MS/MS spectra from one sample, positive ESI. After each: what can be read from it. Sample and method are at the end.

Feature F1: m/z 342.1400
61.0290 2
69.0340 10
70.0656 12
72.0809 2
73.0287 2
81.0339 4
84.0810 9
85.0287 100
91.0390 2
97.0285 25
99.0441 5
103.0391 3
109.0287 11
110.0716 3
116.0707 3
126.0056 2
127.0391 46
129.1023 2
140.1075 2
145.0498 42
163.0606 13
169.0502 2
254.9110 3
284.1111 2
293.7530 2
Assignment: Ion C12H24NO10+, likely [M+NH4]+ of C12H20O10; structure open. Observed at 0.4 min.
Peak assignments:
  m/z 163.0606 C6H11O5+
  m/z 145.0498 C6H9O4+
  m/z 127.0391 C6H7O3+
  m/z 109.0287 C6H5O2+
  m/z 99.0441 C5H7O2+
  m/z 97.0285 C5H5O2+
  m/z 85.0287 C4H5O2+
  m/z 69.0340 C4H5O+
Ranked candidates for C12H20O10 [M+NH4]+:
  bis-fructose 2',1:2,1'-dianhydride, OCC1OC2(COC3(CO2)OC(CO)C(O)C3O)C(O)C1O (11%)
  OCC1OC(O)C(O)C(O)C1OC1OC2COC(C2O)C1O (10%)
  OCC1OC2OCC3(OCC(O)C(O)C3O)OC2C(O)C1O (10%)
  OCC1OC2OC3C(OC(CO)C(O)C3O)OC2C(O)C1O (10%)
  OCC1OC2OCC3(OC(CO)C(O)C3O)OC2C(O)C1O (9%)
  none of these (50%)

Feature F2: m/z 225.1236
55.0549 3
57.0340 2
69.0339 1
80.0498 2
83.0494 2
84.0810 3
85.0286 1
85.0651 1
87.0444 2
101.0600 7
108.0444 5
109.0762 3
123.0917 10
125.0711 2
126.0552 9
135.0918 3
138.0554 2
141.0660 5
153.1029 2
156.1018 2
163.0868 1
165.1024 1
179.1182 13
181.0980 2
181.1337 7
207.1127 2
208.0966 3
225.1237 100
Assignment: Ion C11H17N2O3+, likely [M+H]+ of C11H16N2O3; structure open. Observed at 0.4 min.
Peak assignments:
  m/z 225.1237 precursor
  m/z 208.0966 C11H14NO3+ loss of NH3
  m/z 207.1127 C11H15N2O2+ loss of H2O
  m/z 181.1337 C10H17N2O+ loss of CO2
  m/z 181.0980 C9H13N2O2+ loss of C2H4O
  m/z 179.1182 C10H15N2O+ loss of CH2O2
  m/z 165.1024 C9H13N2O+ loss of C2H4O2
  m/z 163.0868 C9H11N2O+ loss of C2H6O2
  m/z 156.1018 C8H14NO2+ loss of C3H3NO
  m/z 153.1029 C8H13N2O+ loss of C3H4O2
  m/z 141.0660 C6H9N2O2+ loss of C5H8O
  m/z 138.0554 C7H8NO2+ loss of C4H9NO
  m/z 135.0918 C8H11N2+ loss of C3H6O3
  m/z 126.0552 C6H8NO2+ loss of C5H9NO
  m/z 125.0711 C6H9N2O+
  m/z 123.0917 C7H11N2+
  m/z 109.0762 C6H9N2+
  m/z 108.0444 C6H6NO+
  m/z 101.0600 C5H9O2+
  m/z 87.0444 C4H7O2+
  m/z 85.0651 C5H9O+
  m/z 85.0286 C4H5O2+
  m/z 84.0810 C5H10N+
  m/z 83.0494 C5H7O+
  m/z 80.0498 C5H6N+
  m/z 69.0339 C4H5O+
  m/z 57.0340 C3H5O+
  m/z 55.0549 C4H7+

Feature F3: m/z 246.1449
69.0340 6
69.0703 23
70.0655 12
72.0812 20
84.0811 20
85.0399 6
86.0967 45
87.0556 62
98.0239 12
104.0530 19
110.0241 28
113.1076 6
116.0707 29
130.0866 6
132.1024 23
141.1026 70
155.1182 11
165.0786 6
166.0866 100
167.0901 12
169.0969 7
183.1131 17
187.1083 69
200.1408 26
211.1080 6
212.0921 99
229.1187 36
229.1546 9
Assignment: Level 3: related to the [M+H]+ ion of aspartylleucine, CC(C)CC(NC(=O)C(N)CC(=O)O)C(=O)O, with +HN -O (-0.9840 Da). 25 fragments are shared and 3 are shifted. So [M+H]+ of C10H19N3O4. The formula is firmer than the structure. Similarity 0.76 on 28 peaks. Observed at 0.5 min.
Peak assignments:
  m/z 229.1187 C10H17N2O4+ loss of NH3
  m/z 211.1080 C10H15N2O3+ loss of H2O + NH3
  m/z 187.1083 C8H15N2O3+ loss of C2H5NO
  m/z 183.1131 C9H15N2O2+ loss of CH5NO2
  m/z 169.0969 C8H13N2O2+ loss of C2H7NO2
  m/z 166.0866 C9H12NO2+ loss of CH8N2O2
  m/z 155.1182 C8H15N2O+ loss of C2H5NO3
  m/z 141.1026 C7H13N2O+
  m/z 132.1024 C6H14NO2+
  m/z 116.0707 C5H10NO2+
  m/z 113.1076 C6H13N2+
  m/z 110.0241 C5H4NO2+
  m/z 98.0239 C4H4NO2+
  m/z 87.0556 C3H7N2O+
  m/z 86.0967 C5H12N+
  m/z 85.0399 C3H5N2O+
  m/z 84.0811 C5H10N+
  m/z 72.0812 C4H10N+
  m/z 70.0655 C4H8N+
  m/z 69.0703 C5H9+

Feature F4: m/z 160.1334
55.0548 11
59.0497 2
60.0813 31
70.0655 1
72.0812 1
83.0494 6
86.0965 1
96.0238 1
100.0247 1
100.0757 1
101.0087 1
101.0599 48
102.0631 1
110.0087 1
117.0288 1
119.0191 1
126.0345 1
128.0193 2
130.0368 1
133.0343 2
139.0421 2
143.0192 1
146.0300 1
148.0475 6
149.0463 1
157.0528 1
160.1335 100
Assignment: Ion formula C8H18NO2+; adduct and structure open. Observed at 0.3 min.
Peak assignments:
  m/z 160.1335 precursor
  m/z 101.0599 C5H9O2+ loss of C3H9N
  m/z 83.0494 C5H7O+ loss of C3H11NO
  m/z 60.0813 C3H10N+
  m/z 59.0497 C3H7O+
  m/z 55.0548 C4H7+

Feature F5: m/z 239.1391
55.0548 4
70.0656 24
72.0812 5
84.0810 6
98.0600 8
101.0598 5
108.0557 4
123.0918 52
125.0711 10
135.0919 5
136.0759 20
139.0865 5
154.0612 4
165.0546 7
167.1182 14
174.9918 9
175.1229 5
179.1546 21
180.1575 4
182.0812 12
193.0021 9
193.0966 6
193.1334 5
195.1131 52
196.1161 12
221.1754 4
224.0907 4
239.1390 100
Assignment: Best ion formula, uncertain: C12H19N2O3+. Observed at 0.5 min.
Peak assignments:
  m/z 239.1390 precursor
  m/z 195.1131 C10H15N2O2+ loss of C2H4O
  m/z 193.1334 C11H17N2O+ loss of CH2O2
  m/z 193.0966 C10H13N2O2+ loss of C2H6O
  m/z 182.0812 C9H12NO3+ loss of C3H7N
  m/z 175.1229 C11H15N2+ loss of CH2O2 + H2O
  m/z 167.1182 C9H15N2O+ loss of C3H4O2
  m/z 165.0546 C9H9O3+ loss of C3H10N2
  m/z 139.0865 C7H11N2O+
  m/z 136.0759 C8H10NO+
  m/z 135.0919 C8H11N2+
  m/z 125.0711 C6H9N2O+
  m/z 123.0918 C7H11N2+
  m/z 101.0598 C5H9O2+
  m/z 98.0600 C5H8NO+
  m/z 84.0810 C5H10N+
  m/z 72.0812 C4H10N+
  m/z 70.0656 C4H8N+
  m/z 55.0548 C4H7+

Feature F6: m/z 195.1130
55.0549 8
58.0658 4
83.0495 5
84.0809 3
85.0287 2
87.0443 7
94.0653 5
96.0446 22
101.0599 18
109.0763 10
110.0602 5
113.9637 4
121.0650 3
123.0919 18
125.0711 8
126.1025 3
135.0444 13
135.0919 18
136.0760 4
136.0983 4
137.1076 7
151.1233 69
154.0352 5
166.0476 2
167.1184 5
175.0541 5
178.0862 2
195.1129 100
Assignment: Ion formula C10H15N2O2+; adduct and structure open. Observed at 0.4 min.
Peak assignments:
  m/z 195.1129 precursor
  m/z 167.1184 C9H15N2O+ loss of CO
  m/z 151.1233 C9H15N2+ loss of CO2
  m/z 137.1076 C8H13N2+ loss of C2H2O2
  m/z 136.0760 C8H10NO+ loss of C2H5NO
  m/z 135.0919 C8H11N2+ loss of C2H4O2
  m/z 135.0444 C8H7O2+ loss of C2H8N2
  m/z 125.0711 C6H9N2O+ loss of C4H6O
  m/z 123.0919 C7H11N2+ loss of C3H4O2
  m/z 121.0650 C8H9O+ loss of C2H6N2O
  m/z 110.0602 C6H8NO+ loss of C4H7NO
  m/z 109.0763 C6H9N2+ loss of C4H6O2
  m/z 101.0599 C5H9O2+ loss of C5H6N2
  m/z 96.0446 C5H6NO+ loss of C5H9NO
  m/z 94.0653 C6H8N+
  m/z 87.0443 C4H7O2+
  m/z 84.0809 C5H10N+
  m/z 83.0495 C5H7O+
  m/z 58.0658 C3H8N+
  m/z 55.0549 C4H7+

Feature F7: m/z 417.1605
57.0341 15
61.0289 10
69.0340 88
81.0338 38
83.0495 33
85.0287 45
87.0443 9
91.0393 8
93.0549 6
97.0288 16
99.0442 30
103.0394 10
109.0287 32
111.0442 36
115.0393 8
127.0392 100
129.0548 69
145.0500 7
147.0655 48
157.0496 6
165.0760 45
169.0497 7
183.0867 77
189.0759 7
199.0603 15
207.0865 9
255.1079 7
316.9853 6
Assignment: Ion C15H29O13+, likely [M+H]+ of C15H28O13; structure open. Observed at 0.4 min.
Peak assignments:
  m/z 255.1079 C9H19O8+
  m/z 207.0865 C8H15O6+
  m/z 199.0603 C9H11O5+
  m/z 189.0759 C8H13O5+
  m/z 183.0867 C6H15O6+
  m/z 169.0497 C8H9O4+
  m/z 165.0760 C6H13O5+
  m/z 157.0496 C7H9O4+
  m/z 147.0655 C6H11O4+
  m/z 145.0500 C6H9O4+
  m/z 129.0548 C6H9O3+
  m/z 127.0392 C6H7O3+
  m/z 115.0393 C5H7O3+
  m/z 111.0442 C6H7O2+
  m/z 109.0287 C6H5O2+
  m/z 103.0394 C4H7O3+
  m/z 99.0442 C5H7O2+
  m/z 97.0288 C5H5O2+
  m/z 93.0549 C3H9O3+
  m/z 91.0393 C3H7O3+
  m/z 87.0443 C4H7O2+
  m/z 85.0287 C4H5O2+
  m/z 83.0495 C5H7O+
  m/z 81.0338 C5H5O+
  m/z 69.0340 C4H5O+
  m/z 61.0289 C2H5O2+
  m/z 57.0341 C3H5O+

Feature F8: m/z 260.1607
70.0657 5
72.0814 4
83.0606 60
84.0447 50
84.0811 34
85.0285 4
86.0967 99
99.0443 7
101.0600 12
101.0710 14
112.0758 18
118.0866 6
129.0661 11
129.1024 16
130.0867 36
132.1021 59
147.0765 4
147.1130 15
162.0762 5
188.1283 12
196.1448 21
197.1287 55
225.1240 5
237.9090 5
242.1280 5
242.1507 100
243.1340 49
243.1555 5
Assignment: Ion C11H22N3O4+, likely [M+H]+ of C11H21N3O4; structure open. Likely class: Carboxylic acids and derivatives. Observed at 0.6 min.
Peak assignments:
  m/z 243.1340 C11H19N2O4+ loss of NH3
  m/z 242.1507 C11H20N3O3+ loss of H2O
  m/z 225.1240 C11H17N2O3+ loss of H2O + NH3
  m/z 197.1287 C10H17N2O2+ loss of CH5NO2
  m/z 196.1448 C10H18N3O+ loss of CH2O2 + H2O
  m/z 188.1283 C9H18NO3+ loss of C2H4N2O
  m/z 162.0762 C6H12NO4+ loss of C5H10N2
  m/z 147.1130 C6H15N2O2+
  m/z 147.0765 C5H11N2O3+
  m/z 132.1021 C6H14NO2+
  m/z 130.0867 C6H12NO2+
  m/z 129.1024 C6H13N2O+
  m/z 129.0661 C5H9N2O2+
  m/z 118.0866 C5H12NO2+
  m/z 112.0758 C6H10NO+
  m/z 101.0710 C4H9N2O+
  m/z 101.0600 C5H9O2+
  m/z 99.0443 C5H7O2+
  m/z 86.0967 C5H12N+
  m/z 85.0285 C4H5O2+
  m/z 84.0811 C5H10N+
  m/z 84.0447 C4H6NO+
  m/z 83.0606 C4H7N2+
  m/z 72.0814 C4H10N+
  m/z 70.0657 C4H8N+
Ranked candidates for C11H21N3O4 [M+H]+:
  Gln-Ile, CCC(C)C(NC(=O)C(N)CCC(N)=O)C(=O)O (10%)
  Gln-Leu, CC(C)CC(NC(=O)C(N)CCC(N)=O)C(=O)O (6%)
  none of these (84%)

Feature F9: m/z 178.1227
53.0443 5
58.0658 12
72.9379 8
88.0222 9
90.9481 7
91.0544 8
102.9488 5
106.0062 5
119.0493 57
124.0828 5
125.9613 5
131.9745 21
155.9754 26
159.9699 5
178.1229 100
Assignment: Ion formula C11H16NO+; adduct and structure open. Observed at 0.2 min.
Peak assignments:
  m/z 178.1229 precursor
  m/z 119.0493 C8H7O+ loss of C3H9N
  m/z 91.0544 C7H7+ loss of C4H9NO
  m/z 58.0658 C3H8N+
Ranked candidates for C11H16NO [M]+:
  (2-formylphenyl)methyl-trimethylazanium, C[N+](C)(C)Cc1ccccc1C=O (29%)
  (3-formylphenyl)methyl-trimethylazanium, C[N+](C)(C)Cc1cccc(C=O)c1 (23%)
  trimethyl(phenacyl)azanium, C[N+](C)(C)CC(=O)c1ccccc1 (12%)
  (4-formylphenyl)methyl-trimethylazanium, C[N+](C)(C)Cc1ccc(C=O)cc1 (4%)
  none of these (32%)

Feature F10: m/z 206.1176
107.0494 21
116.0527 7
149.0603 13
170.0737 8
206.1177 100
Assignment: Ion formula C12H16NO2+; adduct and structure open. Observed at 0.7 min.
Peak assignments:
  m/z 206.1177 precursor
  m/z 170.0737 C12H10O+•
  m/z 149.0603 C9H9O2+ loss of C3H7N
  m/z 107.0494 C7H7O+ loss of C5H9NO

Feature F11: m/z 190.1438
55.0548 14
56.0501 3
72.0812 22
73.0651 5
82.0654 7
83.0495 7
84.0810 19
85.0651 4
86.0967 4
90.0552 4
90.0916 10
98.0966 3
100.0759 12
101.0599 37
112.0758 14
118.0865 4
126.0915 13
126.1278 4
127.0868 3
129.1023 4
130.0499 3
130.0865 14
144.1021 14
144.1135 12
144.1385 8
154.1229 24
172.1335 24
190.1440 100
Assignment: Ion C9H20NO3+, likely [M+H]+ of C9H19NO3; structure open. Observed at 0.4 min.
Peak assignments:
  m/z 190.1440 precursor
  m/z 172.1335 C9H18NO2+ loss of H2O
  m/z 154.1229 C9H16NO+ loss of 2 H2O
  m/z 144.1385 C8H18NO+ loss of CH2O2
  m/z 144.1021 C7H14NO2+ loss of C2H6O
  m/z 130.0865 C6H12NO2+ loss of C3H8O
  m/z 126.1278 C8H16N+ loss of CH2O2 + H2O
  m/z 126.0915 C7H12NO+ loss of C2H8O2
  m/z 118.0865 C5H12NO2+ loss of C4H8O
  m/z 112.0758 C6H10NO+ loss of C3H10O2
  m/z 101.0599 C5H9O2+ loss of C4H11NO
  m/z 100.0759 C5H10NO+ loss of C4H10O2
  m/z 98.0966 C6H12N+ loss of C3H8O3
  m/z 90.0916 C4H12NO+
  m/z 90.0552 C3H8NO2+
  m/z 86.0967 C5H12N+
  m/z 85.0651 C5H9O+
  m/z 84.0810 C5H10N+
  m/z 83.0495 C5H7O+
  m/z 82.0654 C5H8N+
  m/z 73.0651 C4H9O+
  m/z 72.0812 C4H10N+
  m/z 56.0501 C3H6N+
  m/z 55.0548 C4H7+
Ranked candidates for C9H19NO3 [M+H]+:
  CC(O)C(C)NCCCCC(=O)O (in silico) (8%)
  5-(4-hydroxybutylamino)pentanoic acid, O=C(O)CCCCNCCCCO (7%)
  none of these (85%)

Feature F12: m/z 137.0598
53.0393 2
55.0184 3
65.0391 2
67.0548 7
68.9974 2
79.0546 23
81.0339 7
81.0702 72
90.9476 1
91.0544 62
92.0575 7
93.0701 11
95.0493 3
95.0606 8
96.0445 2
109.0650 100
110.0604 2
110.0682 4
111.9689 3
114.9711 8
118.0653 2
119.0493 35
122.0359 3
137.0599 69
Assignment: Ion formula C8H9O2+; adduct and structure open. Observed at 0.6 min.
Peak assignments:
  m/z 137.0599 precursor
  m/z 119.0493 C8H7O+ loss of H2O
  m/z 109.0650 C7H9O+ loss of CO
  m/z 93.0701 C7H9+ loss of CO2
  m/z 91.0544 C7H7+ loss of CH2O2
  m/z 81.0702 C6H9+ loss of C2O2
  m/z 81.0339 C5H5O+ loss of C3H4O
  m/z 79.0546 C6H7+ loss of C2H2O2
  m/z 67.0548 C5H7+ loss of C3H2O2

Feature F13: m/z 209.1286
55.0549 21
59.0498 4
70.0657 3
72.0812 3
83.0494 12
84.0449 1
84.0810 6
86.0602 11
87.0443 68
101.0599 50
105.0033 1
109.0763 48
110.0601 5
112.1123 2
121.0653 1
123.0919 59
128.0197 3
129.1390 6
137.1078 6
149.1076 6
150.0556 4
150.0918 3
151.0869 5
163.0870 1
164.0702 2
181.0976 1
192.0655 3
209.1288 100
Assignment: Ion formula C11H17N2O2+; adduct and structure open. Observed at 0.4 min.
Peak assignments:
  m/z 209.1288 precursor
  m/z 151.0869 C8H11N2O+ loss of C3H6O
  m/z 150.0918 C9H12NO+ loss of C2H5NO
  m/z 150.0556 C8H8NO2+ loss of C3H9N
  m/z 149.1076 C9H13N2+ loss of C2H4O2
  m/z 137.1078 C8H13N2+ loss of C3H4O2
  m/z 123.0919 C7H11N2+ loss of C4H6O2
  m/z 110.0601 C6H8NO+ loss of C5H9NO
  m/z 109.0763 C6H9N2+
  m/z 101.0599 C5H9O2+
  m/z 87.0443 C4H7O2+
  m/z 86.0602 C4H8NO+
  m/z 84.0810 C5H10N+
  m/z 83.0494 C5H7O+
  m/z 72.0812 C4H10N+
  m/z 70.0657 C4H8N+
  m/z 59.0498 C3H7O+
  m/z 55.0549 C4H7+

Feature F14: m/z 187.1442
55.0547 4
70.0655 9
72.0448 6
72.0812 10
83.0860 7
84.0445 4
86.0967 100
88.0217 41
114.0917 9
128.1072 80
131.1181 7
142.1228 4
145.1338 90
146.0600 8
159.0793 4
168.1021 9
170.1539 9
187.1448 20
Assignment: Tentative: N-(5-acetamidopentyl)acetamide (C9H18N2O2, [M+H]+), CC(=O)NCCCCCNC(C)=O, or a close isomer. Compound class: Organic acids and derivatives > Carboxylic acids and derivatives. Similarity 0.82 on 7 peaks. Observed at 0.7 min.
Peak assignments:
  m/z 187.1448 precursor
  m/z 145.1338 C7H17N2O+ loss of C2H2O
  m/z 131.1181 C6H15N2O+ loss of C3H4O
  m/z 128.1072 C7H14NO+ loss of C2H5NO
  m/z 114.0917 C6H12NO+ loss of C3H7NO
  m/z 86.0967 C5H12N+
  m/z 72.0812 C4H10N+
  m/z 72.0448 C3H6NO+

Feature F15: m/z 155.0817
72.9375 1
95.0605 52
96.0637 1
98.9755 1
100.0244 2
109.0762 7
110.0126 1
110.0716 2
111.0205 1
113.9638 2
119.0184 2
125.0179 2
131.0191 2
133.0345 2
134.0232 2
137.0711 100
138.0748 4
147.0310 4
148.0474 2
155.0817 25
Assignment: Ion C7H11N2O2+, likely [M+H]+ of C7H10N2O2; structure open. Observed at 0.3 min.
Peak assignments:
  m/z 155.0817 precursor
  m/z 137.0711 C7H9N2O+ loss of H2O
  m/z 109.0762 C6H9N2+ loss of CH2O2
  m/z 95.0605 C5H7N2+ loss of C2H4O2
Ranked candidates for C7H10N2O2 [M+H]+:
  3-(1-methylimidazol-4-yl)propanoic acid, Cn1cnc(CCC(=O)O)c1 (10%)
  none of these (90%)

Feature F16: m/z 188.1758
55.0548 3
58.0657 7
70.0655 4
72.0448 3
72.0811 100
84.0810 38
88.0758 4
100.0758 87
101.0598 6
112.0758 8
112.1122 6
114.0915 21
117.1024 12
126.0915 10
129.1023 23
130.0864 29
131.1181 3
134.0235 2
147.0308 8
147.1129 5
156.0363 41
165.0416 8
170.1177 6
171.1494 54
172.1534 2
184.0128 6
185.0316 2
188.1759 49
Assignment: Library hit: N1-Acetylspermidine; C9H21N3O; [M+H]+; CC(=O)NCCCNCCCCN. Compound class: Carboximidic acids and derivatives. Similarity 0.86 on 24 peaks. Observed at 0.2 min.
Peak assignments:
  m/z 188.1759 precursor
  m/z 171.1494 C9H19N2O+ loss of NH3
  m/z 131.1181 C6H15N2O+ loss of C3H7N
  m/z 129.1023 C6H13N2O+ loss of C3H9N
  m/z 117.1024 C5H13N2O+ loss of C4H9N
  m/z 114.0915 C6H12NO+ loss of C3H10N2
  m/z 112.1122 C7H14N+ loss of C2H8N2O
  m/z 100.0758 C5H10NO+ loss of C4H12N2
  m/z 84.0810 C5H10N+
  m/z 72.0811 C4H10N+
  m/z 72.0448 C3H6NO+
  m/z 70.0655 C4H8N+
  m/z 58.0657 C3H8N+

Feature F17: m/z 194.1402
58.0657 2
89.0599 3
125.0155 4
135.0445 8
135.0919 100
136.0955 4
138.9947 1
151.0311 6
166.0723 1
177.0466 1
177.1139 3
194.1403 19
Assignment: Ion C9H16N5+, likely [M+H]+ of C9H15N5; structure open. Observed at 0.6 min.
Peak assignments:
  m/z 194.1403 precursor
  m/z 135.0919 C8H11N2+ loss of CH5N3

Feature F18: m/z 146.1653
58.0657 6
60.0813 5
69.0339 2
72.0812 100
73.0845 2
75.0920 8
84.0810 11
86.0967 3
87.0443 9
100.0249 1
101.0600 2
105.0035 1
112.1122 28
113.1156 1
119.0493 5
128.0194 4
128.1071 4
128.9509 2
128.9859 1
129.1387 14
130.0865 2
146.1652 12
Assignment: [M+H]+ of spermidine (C7H19N3); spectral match. NCCCCNCCCN. Belongs to Organic nitrogen compounds / Organonitrogen compounds. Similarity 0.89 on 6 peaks. Observed at 0.4 min.
Peak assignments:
  m/z 146.1652 precursor
  m/z 129.1387 C7H17N2+ loss of NH3
  m/z 75.0920 C3H11N2+ loss of C4H9N
  m/z 72.0812 C4H10N+ loss of C3H10N2
  m/z 58.0657 C3H8N+ loss of C4H12N2

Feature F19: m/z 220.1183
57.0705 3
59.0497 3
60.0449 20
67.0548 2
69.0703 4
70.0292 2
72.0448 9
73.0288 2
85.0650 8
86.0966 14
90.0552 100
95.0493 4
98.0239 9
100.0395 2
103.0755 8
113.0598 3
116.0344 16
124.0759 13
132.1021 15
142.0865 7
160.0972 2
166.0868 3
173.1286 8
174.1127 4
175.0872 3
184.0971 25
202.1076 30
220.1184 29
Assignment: [M+H]+ of pantothenic acid (C9H17NO5); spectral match. CC(C)(CO)C(O)C(=O)NCCC(=O)O. Compound class: Organic oxygen compounds > Organooxygen compounds. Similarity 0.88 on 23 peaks. Observed at 0.5 min.
Peak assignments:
  m/z 220.1184 precursor
  m/z 202.1076 C9H16NO4+ loss of H2O
  m/z 184.0971 C9H14NO3+ loss of 2 H2O
  m/z 174.1127 C8H16NO3+ loss of CH2O2
  m/z 166.0868 C9H12NO2+ loss of 3 H2O
  m/z 160.0972 C7H14NO3+ loss of C2H4O2
  m/z 142.0865 C7H12NO2+ loss of C2H6O3
  m/z 124.0759 C7H10NO+ loss of C2H8O4
  m/z 116.0344 C4H6NO3+
  m/z 113.0598 C6H9O2+
  m/z 103.0755 C5H11O2+
  m/z 100.0395 C4H6NO2+
  m/z 98.0239 C4H4NO2+
  m/z 95.0493 C6H7O+
  m/z 90.0552 C3H8NO2+
  m/z 86.0966 C5H12N+
  m/z 85.0650 C5H9O+
  m/z 73.0288 C3H5O2+
  m/z 72.0448 C3H6NO+
  m/z 70.0292 C3H4NO+
  m/z 69.0703 C5H9+
  m/z 67.0548 C5H7+
  m/z 59.0497 C3H7O+
  m/z 57.0705 C4H9+

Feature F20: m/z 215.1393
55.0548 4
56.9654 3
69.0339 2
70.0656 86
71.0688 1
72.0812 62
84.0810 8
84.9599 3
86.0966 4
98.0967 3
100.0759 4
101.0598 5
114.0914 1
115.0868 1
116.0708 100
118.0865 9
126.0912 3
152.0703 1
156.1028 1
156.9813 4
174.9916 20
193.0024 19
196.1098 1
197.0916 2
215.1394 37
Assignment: [M+H]+ of C10H18N2O3. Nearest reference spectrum Valylproline, CC(C)C(N)C(=O)N1CCCC1C(=O)O; the fit is partial, so an isomer is as likely. (Organic acids and derivatives > Carboxylic acids and derivatives). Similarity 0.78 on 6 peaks. Observed at 0.4 min.
Peak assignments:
  m/z 215.1394 precursor
  m/z 152.0703 C8H10NO2+ loss of C2H9NO
  m/z 118.0865 C5H12NO2+ loss of C5H7NO
  m/z 116.0708 C5H10NO2+ loss of C5H9NO
  m/z 86.0966 C5H12N+
  m/z 84.0810 C5H10N+
  m/z 72.0812 C4H10N+
  m/z 70.0656 C4H8N+
  m/z 55.0548 C4H7+

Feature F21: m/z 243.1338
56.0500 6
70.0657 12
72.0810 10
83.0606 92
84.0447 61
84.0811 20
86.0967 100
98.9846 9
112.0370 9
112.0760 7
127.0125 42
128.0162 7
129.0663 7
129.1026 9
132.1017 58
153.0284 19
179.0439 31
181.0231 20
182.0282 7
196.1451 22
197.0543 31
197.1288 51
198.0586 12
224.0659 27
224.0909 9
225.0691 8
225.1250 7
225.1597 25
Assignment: Ion formula C11H19N2O4+; adduct and structure open. Observed at 0.6 min.
Peak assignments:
  m/z 197.1288 C10H17N2O2+ loss of CH2O2
  m/z 132.1017 C6H14NO2+
  m/z 129.1026 C6H13N2O+
  m/z 129.0663 C5H9N2O2+
  m/z 112.0760 C6H10NO+
  m/z 86.0967 C5H12N+
  m/z 84.0811 C5H10N+
  m/z 84.0447 C4H6NO+
  m/z 83.0606 C4H7N2+
  m/z 72.0810 C4H10N+
  m/z 70.0657 C4H8N+
  m/z 56.0500 C3H6N+

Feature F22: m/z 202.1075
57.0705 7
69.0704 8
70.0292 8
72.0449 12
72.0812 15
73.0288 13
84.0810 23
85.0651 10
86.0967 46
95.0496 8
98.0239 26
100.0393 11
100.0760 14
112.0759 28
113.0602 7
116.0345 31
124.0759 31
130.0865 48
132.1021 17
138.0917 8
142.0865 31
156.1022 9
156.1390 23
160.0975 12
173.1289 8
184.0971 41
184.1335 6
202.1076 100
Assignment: Ion formula C9H16NO4+; adduct and structure open. May be an in-source fragment of F19. Observed at 0.5 min.
Peak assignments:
  m/z 202.1076 precursor
  m/z 184.0971 C9H14NO3+ loss of H2O
  m/z 160.0975 C7H14NO3+ loss of C2H2O
  m/z 156.1022 C8H14NO2+ loss of CH2O2
  m/z 142.0865 C7H12NO2+ loss of C2H4O2
  m/z 138.0917 C8H12NO+ loss of CH2O2 + H2O
  m/z 132.1021 C6H14NO2+ loss of C3H2O2
  m/z 130.0865 C6H12NO2+ loss of C3H4O2
  m/z 124.0759 C7H10NO+ loss of C2H6O3
  m/z 116.0345 C4H6NO3+ loss of C5H10O
  m/z 113.0602 C6H9O2+ loss of C3H7NO2
  m/z 112.0759 C6H10NO+ loss of C3H6O3
  m/z 100.0760 C5H10NO+
  m/z 100.0393 C4H6NO2+
  m/z 98.0239 C4H4NO2+
  m/z 95.0496 C6H7O+
  m/z 86.0967 C5H12N+
  m/z 85.0651 C5H9O+
  m/z 84.0810 C5H10N+
  m/z 73.0288 C3H5O2+
  m/z 72.0812 C4H10N+
  m/z 72.0449 C3H6NO+
  m/z 70.0292 C3H4NO+
  m/z 69.0704 C5H9+
  m/z 57.0705 C4H9+

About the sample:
Organism: Rattus norvegicus
Acquired on: Q Exactive
Preparation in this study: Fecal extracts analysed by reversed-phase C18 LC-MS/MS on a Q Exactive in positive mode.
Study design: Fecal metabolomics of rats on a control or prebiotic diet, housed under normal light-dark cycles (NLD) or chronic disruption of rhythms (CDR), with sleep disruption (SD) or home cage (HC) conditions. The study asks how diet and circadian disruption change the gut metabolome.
Setting: chronic disruption of rhythms
Material: feces
Treatment: prebiotic diet
Dataset: ONR Primary - Rat - fecal
Keywords: ONR, Stool, metabolomics, sleep, GNPS
